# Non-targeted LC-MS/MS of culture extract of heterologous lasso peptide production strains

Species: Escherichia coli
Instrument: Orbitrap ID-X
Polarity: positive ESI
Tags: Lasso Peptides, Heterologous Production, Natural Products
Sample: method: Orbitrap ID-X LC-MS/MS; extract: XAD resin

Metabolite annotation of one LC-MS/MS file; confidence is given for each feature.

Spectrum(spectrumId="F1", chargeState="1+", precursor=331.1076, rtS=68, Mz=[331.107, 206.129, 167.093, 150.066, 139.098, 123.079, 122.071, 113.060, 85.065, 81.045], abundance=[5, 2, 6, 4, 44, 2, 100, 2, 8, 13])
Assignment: Ion C12H19N4O5S+, likely [M+H]+ of C12H18N4O5S; structure open. Confidence 0.95.
Structure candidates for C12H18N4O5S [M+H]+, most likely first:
CC(=C(CCO)S(=O)(=O)O)N(C=O)Cc1cnc(C)nc1N 0.34
none of these 0.66
Peak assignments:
331.107 = C12H19N4O5S+ precursor
167.093 = C7H11N4O+
150.066 = C7H8N3O+
139.098 = C6H11N4+
122.071 = C6H8N3+
85.065 = C5H9O+
81.045 = C4H5N2+

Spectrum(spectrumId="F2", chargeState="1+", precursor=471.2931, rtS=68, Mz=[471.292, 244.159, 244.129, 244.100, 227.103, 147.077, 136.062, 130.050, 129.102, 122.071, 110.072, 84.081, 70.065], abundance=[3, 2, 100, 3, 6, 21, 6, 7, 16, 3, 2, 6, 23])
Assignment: Ion formula C21H39N6O6+; adduct and structure open. Confidence 1.00.
Peak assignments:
471.292 = C21H39N6O6+ precursor
244.129 = C10H18N3O4+
227.103 = C10H15N2O4+
147.077 = C5H11N2O3+
136.062 = C5H6N5+
130.050 = C5H8NO3+
129.102 = C6H13N2O+
84.081 = C5H10N+
70.065 = C4H8N+

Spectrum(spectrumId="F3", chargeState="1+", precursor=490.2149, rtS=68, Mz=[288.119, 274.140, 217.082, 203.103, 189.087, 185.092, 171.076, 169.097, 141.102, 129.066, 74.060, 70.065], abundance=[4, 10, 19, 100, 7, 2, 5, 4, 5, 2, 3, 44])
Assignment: Ion C19H32N5O10+, likely [M+H]+ of C19H31N5O10; structure open. Likely class: Polypeptides. Confidence 1.00.
Peak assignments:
274.140 = C11H20N3O5+
217.082 = C8H13N2O5+
203.103 = C8H15N2O4+
189.087 = C7H13N2O4+
171.076 = C7H11N2O3+
141.102 = C7H13N2O+
70.065 = C4H8N+

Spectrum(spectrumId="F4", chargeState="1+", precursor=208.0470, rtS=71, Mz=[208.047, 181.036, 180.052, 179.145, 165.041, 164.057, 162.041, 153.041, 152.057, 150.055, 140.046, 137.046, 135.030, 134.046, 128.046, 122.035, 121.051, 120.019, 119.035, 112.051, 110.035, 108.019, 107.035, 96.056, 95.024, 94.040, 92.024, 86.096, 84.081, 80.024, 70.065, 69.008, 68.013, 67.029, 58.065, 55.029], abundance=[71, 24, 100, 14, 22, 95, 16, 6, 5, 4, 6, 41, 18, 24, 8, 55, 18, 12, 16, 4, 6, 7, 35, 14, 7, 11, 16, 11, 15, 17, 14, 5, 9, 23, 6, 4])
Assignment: Ion C7H6N5O3+, likely [M+H]+ of C7H5N5O3; structure open. Confidence 1.00.
Structure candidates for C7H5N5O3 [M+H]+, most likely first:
Pterin-6-carboxylic acid, N=c1nc(O)c2nc(C(=O)O)cnc2[nH]1 0.23
none of these 0.77
Peak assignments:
208.047 = C7H6N5O3+ precursor
181.036 = C6H5N4O3+
180.052 = C6H6N5O2+
165.041 = C6H5N4O2+
164.057 = C6H6N5O+
162.041 = C6H4N5O+
153.041 = C5H5N4O2+
152.057 = C5H6N5O+
140.046 = C5H6N3O2+
137.046 = C5H5N4O+
135.030 = C5H3N4O+
134.046 = C5H4N5+
122.035 = C5H4N3O+
121.051 = C5H5N4+
119.035 = C5H3N4+
110.035 = C4H4N3O+
108.019 = C4H2N3O+
107.035 = C4H3N4+
96.056 = C4H6N3+
95.024 = C4H3N2O+
94.040 = C4H4N3+
92.024 = C4H2N3+
80.024 = C3H2N3+
69.008 = C2HN2O+
68.013 = C3H2NO+
67.029 = C3H3N2+

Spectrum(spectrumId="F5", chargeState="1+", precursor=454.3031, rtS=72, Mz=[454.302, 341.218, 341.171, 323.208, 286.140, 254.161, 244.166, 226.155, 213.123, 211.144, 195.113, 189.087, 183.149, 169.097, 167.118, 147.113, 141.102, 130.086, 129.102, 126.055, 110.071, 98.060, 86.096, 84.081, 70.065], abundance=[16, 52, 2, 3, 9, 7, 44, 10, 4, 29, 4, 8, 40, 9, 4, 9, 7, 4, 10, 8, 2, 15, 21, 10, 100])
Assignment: Ion C22H40N5O5+, likely [M+H]+ of C22H39N5O5; structure open. Likely class: Polypeptides. Confidence 0.98.
Structure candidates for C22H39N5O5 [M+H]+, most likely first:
CCC(C)C(N)C(=O)N1CCCC1C(=O)N1CCCC1C(=O)NC(CCCCN)C(=O)O (in silico) 0.20
none of these 0.80
Peak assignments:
454.302 = C22H40N5O5+ precursor
341.218 = C16H29N4O4+
286.140 = C12H20N3O5+
254.161 = C11H20N5O2+
244.166 = C11H22N3O3+
226.155 = C11H20N3O2+
211.144 = C11H19N2O2+
189.087 = C7H13N2O4+
183.149 = C10H19N2O+
169.097 = C8H13N2O2+
147.113 = C6H15N2O2+
141.102 = C7H13N2O+
129.102 = C6H13N2O+
126.055 = C6H8NO2+
98.060 = C5H8NO+
86.096 = C5H12N+
84.081 = C5H10N+
70.065 = C4H8N+

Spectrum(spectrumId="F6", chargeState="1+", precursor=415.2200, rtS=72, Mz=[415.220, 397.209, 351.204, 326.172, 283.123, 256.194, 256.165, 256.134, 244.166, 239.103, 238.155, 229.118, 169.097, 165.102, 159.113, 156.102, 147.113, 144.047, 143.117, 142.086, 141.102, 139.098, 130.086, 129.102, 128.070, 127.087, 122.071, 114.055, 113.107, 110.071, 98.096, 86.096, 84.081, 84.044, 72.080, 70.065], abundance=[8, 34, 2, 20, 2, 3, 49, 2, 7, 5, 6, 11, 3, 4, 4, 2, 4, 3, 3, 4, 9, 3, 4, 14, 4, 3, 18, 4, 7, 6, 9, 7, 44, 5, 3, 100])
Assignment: Ion C18H31N4O7+, likely [M+H]+ of C18H30N4O7; structure open. Confidence 0.92.
Peak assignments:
415.220 = C18H31N4O7+ precursor
397.209 = C18H29N4O6+
326.172 = C15H24N3O5+
256.165 = C12H22N3O3+
244.166 = C11H22N3O3+
239.103 = C11H15N2O4+
238.155 = C12H20N3O2+
229.118 = C10H17N2O4+
165.102 = C9H13N2O+
147.113 = C6H15N2O2+
142.086 = C7H12NO2+
141.102 = C7H13N2O+
129.102 = C6H13N2O+
128.070 = C6H10NO2+
122.071 = C6H8N3+
113.107 = C6H13N2+
110.071 = C5H8N3+
98.096 = C6H12N+
86.096 = C5H12N+
84.081 = C5H10N+
84.044 = C4H6NO+
70.065 = C4H8N+

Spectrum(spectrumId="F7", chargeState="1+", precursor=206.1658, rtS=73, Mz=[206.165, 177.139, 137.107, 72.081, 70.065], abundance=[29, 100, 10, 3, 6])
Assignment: Ion C12H20N3+, likely [M+H]+ of C12H19N3; structure open. Confidence 0.82.
Peak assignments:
206.165 = C12H20N3+ precursor
177.139 = C11H17N2+
137.107 = C8H13N2+
70.065 = C4H8N+

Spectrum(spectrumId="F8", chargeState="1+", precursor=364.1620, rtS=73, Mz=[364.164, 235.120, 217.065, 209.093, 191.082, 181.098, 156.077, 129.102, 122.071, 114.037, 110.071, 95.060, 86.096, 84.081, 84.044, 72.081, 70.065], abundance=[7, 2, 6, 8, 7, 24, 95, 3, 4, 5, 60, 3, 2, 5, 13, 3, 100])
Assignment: Ion C16H22N5O5+, likely [M+H]+ of C16H21N5O5; structure open. Confidence 0.91.
Structure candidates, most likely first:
O=C1CCC(C(=O)N2CCCC2C(=O)NC(Cc2cnc[nH]2)C(=O)O)N1 as [M+H]+ (in silico) 0.17
NC(CCC(=O)O)C(=O)N1CCCC1C(=O)NC(Cc1cnc[nH]1)C(=O)O as [M+H-H2O]+ 0.08
O=C1CCC(C(=O)NC(CC2C=NC=N2)C(=O)N2CCCC2C(=O)O)N1 as [M+H]+ 0.03
none of these 0.72
Peak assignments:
364.164 = C16H22N5O5+ precursor
209.093 = C10H13N2O3+
191.082 = C10H11N2O2+
181.098 = C9H13N2O2+
156.077 = C6H10N3O2+
110.071 = C5H8N3+
84.081 = C5H10N+
84.044 = C4H6NO+
70.065 = C4H8N+

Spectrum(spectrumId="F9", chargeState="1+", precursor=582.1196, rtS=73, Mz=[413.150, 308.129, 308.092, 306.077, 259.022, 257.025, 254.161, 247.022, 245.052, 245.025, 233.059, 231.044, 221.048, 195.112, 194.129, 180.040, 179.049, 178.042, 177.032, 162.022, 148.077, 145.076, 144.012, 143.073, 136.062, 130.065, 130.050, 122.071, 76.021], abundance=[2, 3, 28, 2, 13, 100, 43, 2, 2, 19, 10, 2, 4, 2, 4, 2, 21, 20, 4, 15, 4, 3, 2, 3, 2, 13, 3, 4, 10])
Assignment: Not annotated.

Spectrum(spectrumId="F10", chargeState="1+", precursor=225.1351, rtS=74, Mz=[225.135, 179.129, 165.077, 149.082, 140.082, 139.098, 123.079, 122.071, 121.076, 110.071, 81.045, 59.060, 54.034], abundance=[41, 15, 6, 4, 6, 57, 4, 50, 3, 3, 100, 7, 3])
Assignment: Ion C10H17N4O2+, likely [M+H]+ of C10H16N4O2; structure open. Likely class: Diazines. Confidence 0.95.
Structure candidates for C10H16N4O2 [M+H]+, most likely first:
CCC(O)C(=O)NCc1cnc(C)nc1N (in silico) 0.15
none of these 0.85
Peak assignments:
225.135 = C10H17N4O2+ precursor
179.129 = C9H15N4+
165.077 = C7H9N4O+
140.082 = C6H10N3O+
139.098 = C6H11N4+
122.071 = C6H8N3+
81.045 = C4H5N2+
59.060 = C2H7N2+

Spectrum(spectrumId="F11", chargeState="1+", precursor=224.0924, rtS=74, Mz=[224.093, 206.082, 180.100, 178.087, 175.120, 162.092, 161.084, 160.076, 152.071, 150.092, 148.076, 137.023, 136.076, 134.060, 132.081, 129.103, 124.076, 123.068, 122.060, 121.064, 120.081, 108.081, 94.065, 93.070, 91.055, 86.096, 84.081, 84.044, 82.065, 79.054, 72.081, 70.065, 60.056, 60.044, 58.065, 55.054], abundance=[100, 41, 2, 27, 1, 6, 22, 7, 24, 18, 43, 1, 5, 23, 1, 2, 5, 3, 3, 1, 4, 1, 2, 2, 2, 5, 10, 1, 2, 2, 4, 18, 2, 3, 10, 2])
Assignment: Ion C11H14NO4+, likely [M+H]+ of C11H13NO4; structure open. Confidence 0.78.
Peak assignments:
224.093 = C11H14NO4+ precursor
206.082 = C11H12NO3+
178.087 = C10H12NO2+
162.092 = C10H12NO+
161.084 = C10H11NO+•
160.076 = C10H10NO+
152.071 = C8H10NO2+
150.092 = C9H12NO+
148.076 = C9H10NO+
136.076 = C8H10NO+
134.060 = C8H8NO+
124.076 = C7H10NO+
122.060 = C7H8NO+
120.081 = C8H10N+
93.070 = C7H9+
84.081 = C5H10N+
79.054 = C6H7+
72.081 = C4H10N+
70.065 = C4H8N+
60.044 = C2H6NO+
58.065 = C3H8N+
55.054 = C4H7+

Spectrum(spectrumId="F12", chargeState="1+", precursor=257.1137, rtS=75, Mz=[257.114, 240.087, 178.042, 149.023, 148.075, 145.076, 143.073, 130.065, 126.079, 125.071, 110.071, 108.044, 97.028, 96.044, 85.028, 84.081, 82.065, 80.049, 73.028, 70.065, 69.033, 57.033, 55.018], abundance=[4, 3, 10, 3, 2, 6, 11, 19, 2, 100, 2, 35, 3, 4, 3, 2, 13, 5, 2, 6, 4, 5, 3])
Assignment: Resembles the [M]+ spectrum of Nicotinamide riboside (NC(=O)c1ccc[n+](C2OC(CO)C(O)C2O)c1, m/z 255.0975); the precursor differs by +H2. 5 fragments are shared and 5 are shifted. Ion formula C11H17N2O5+. Suggests two more hydrogens (a reduced form). Treat the relationship as a lead only.
Peak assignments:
257.114 = C11H17N2O5+ precursor
125.071 = C6H9N2O+
108.044 = C6H6NO+
96.044 = C5H6NO+
85.028 = C4H5O2+
82.065 = C5H8N+
80.049 = C5H6N+
73.028 = C3H5O2+
69.033 = C4H5O+
57.033 = C3H5O+
55.018 = C3H3O+

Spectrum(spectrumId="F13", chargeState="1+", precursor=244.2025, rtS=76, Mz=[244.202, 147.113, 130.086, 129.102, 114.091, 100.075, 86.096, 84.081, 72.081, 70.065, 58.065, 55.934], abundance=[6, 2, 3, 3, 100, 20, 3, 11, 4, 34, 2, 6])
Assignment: Ion formula C12H26N3O2+; adduct and structure open. Confidence 0.95.
Peak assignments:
244.202 = C12H26N3O2+ precursor
114.091 = C6H12NO+
100.075 = C5H10NO+
84.081 = C5H10N+
72.081 = C4H10N+
70.065 = C4H8N+

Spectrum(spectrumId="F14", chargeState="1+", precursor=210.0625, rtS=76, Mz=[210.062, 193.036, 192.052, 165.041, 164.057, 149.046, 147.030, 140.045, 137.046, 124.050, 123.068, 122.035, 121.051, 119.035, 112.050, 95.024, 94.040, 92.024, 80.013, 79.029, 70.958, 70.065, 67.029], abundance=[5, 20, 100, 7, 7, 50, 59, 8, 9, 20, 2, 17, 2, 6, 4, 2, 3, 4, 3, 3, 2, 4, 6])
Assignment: Ion C7H8N5O3+, likely [M+H]+ of C7H7N5O3; structure open. Confidence 0.99.
Peak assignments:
210.062 = C7H8N5O3+ precursor
193.036 = C7H5N4O3+
192.052 = C7H6N5O2+
165.041 = C6H5N4O2+
164.057 = C6H6N5O+
149.046 = C6H5N4O+
140.045 = C5H6N3O2+
137.046 = C5H5N4O+
124.050 = C5H6N3O+
122.035 = C5H4N3O+
119.035 = C5H3N4+
112.050 = C4H6N3O+
92.024 = C4H2N3+
67.029 = C3H3N2+

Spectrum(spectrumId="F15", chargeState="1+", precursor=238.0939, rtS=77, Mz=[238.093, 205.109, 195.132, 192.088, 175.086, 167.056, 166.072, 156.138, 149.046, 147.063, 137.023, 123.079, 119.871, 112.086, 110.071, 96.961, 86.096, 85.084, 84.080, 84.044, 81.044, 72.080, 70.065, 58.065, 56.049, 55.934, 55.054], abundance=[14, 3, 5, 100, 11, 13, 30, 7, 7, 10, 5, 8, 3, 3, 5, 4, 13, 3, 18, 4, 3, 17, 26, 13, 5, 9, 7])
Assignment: Best ion formula, uncertain: C9H12N5O3+. Confidence 0.63.
Peak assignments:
238.093 = C9H12N5O3+ precursor
192.088 = C8H10N5O+
167.056 = C6H7N4O2+
166.072 = C6H8N5O+
149.046 = C6H5N4O+
110.071 = C5H8N3+
84.080 = C5H10N+
84.044 = C4H6NO+
70.065 = C4H8N+
58.065 = C3H8N+
56.049 = C3H6N+
55.054 = C4H7+

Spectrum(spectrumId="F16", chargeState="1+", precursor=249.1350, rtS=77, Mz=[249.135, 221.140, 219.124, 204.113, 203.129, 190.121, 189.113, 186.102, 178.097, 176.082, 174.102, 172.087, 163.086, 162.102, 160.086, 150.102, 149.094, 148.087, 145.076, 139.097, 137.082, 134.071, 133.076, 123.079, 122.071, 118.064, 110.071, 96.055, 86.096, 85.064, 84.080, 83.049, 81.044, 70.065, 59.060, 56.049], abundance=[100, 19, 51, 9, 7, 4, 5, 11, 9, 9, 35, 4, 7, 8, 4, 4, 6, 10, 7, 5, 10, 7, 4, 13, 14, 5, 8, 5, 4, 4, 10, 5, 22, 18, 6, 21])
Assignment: Best ion formula, uncertain: C12H17N4O2+. Confidence 0.79.
Peak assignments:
249.135 = C12H17N4O2+ precursor
219.124 = C11H15N4O+
204.113 = C11H14N3O+
203.129 = C11H15N4+
189.113 = C10H13N4+
186.102 = C11H12N3+
178.097 = C9H12N3O+
176.082 = C9H10N3O+
174.102 = C10H12N3+
172.087 = C10H10N3+
163.086 = C9H11N2O+
162.102 = C9H12N3+
160.086 = C9H10N3+
150.102 = C8H12N3+
149.094 = C8H11N3+•
148.087 = C8H10N3+
145.076 = C9H9N2+
139.097 = C6H11N4+
137.082 = C6H9N4+
134.071 = C7H8N3+
123.079 = C6H9N3+•
122.071 = C6H8N3+
118.064 = C8H8N+
110.071 = C5H8N3+
96.055 = C4H6N3+
86.096 = C5H12N+
85.064 = C5H9O+
84.080 = C5H10N+
81.044 = C4H5N2+
70.065 = C4H8N+
59.060 = C2H7N2+
56.049 = C3H6N+

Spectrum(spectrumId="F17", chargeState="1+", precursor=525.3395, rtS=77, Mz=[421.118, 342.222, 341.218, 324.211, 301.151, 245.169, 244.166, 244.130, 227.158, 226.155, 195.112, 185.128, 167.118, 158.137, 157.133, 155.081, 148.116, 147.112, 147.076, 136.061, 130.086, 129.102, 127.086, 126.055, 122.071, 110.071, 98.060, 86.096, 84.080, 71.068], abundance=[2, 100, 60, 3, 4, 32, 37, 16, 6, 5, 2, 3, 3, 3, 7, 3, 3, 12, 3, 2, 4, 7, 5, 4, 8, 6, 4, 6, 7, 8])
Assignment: Ion C25H45N6O6+, likely [M+H]+ of C25H44N6O6; structure open. Likely class: Polypeptides. Confidence 0.95.
Structure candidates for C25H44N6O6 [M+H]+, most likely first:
CCC(C)C(NC(=O)C(C)N)C(=O)N1CCCC1C(=O)N1CCCC1C(=O)NC(CCCCN)C(=O)O (in silico) 0.10
CC(C)CC(NC(=O)C(C)N)C(=O)N1CCCC1C(=O)N1CCCC1C(=O)NC(CCCCN)C(=O)O (in silico) 0.05
none of these 0.85
Peak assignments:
341.218 = C16H29N4O4+
244.166 = C11H22N3O3+
244.130 = C10H18N3O4+
226.155 = C11H20N3O2+
157.133 = C8H17N2O+
147.112 = C6H15N2O2+
130.086 = C6H12NO2+
129.102 = C6H13N2O+
127.086 = C6H11N2O+
122.071 = C6H8N3+
110.071 = C5H8N3+
98.060 = C5H8NO+
86.096 = C5H12N+
84.080 = C5H10N+

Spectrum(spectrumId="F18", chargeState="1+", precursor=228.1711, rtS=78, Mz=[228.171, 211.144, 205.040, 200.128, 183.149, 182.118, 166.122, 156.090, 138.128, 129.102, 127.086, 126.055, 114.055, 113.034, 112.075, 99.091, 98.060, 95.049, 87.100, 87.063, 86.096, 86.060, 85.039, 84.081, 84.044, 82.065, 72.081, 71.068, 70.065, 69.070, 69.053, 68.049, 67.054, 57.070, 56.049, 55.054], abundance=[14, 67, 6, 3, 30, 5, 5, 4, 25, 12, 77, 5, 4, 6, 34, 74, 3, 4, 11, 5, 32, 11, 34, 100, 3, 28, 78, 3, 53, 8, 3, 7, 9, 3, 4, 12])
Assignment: Ion formula C11H22N3O2+; adduct and structure open. Confidence 0.97.
Peak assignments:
228.171 = C11H22N3O2+ precursor
211.144 = C11H19N2O2+
183.149 = C10H19N2O+
182.118 = C10H16NO2+
166.122 = C10H16NO+
138.128 = C9H16N+
129.102 = C6H13N2O+
127.086 = C6H11N2O+
126.055 = C6H8NO2+
114.055 = C5H8NO2+
113.034 = C4H5N2O2+
112.075 = C6H10NO+
99.091 = C5H11N2+
86.096 = C5H12N+
86.060 = C4H8NO+
85.039 = C3H5N2O+
84.081 = C5H10N+
82.065 = C5H8N+
72.081 = C4H10N+
70.065 = C4H8N+
69.070 = C5H9+
68.049 = C4H6N+
67.054 = C5H7+
56.049 = C3H6N+
55.054 = C4H7+
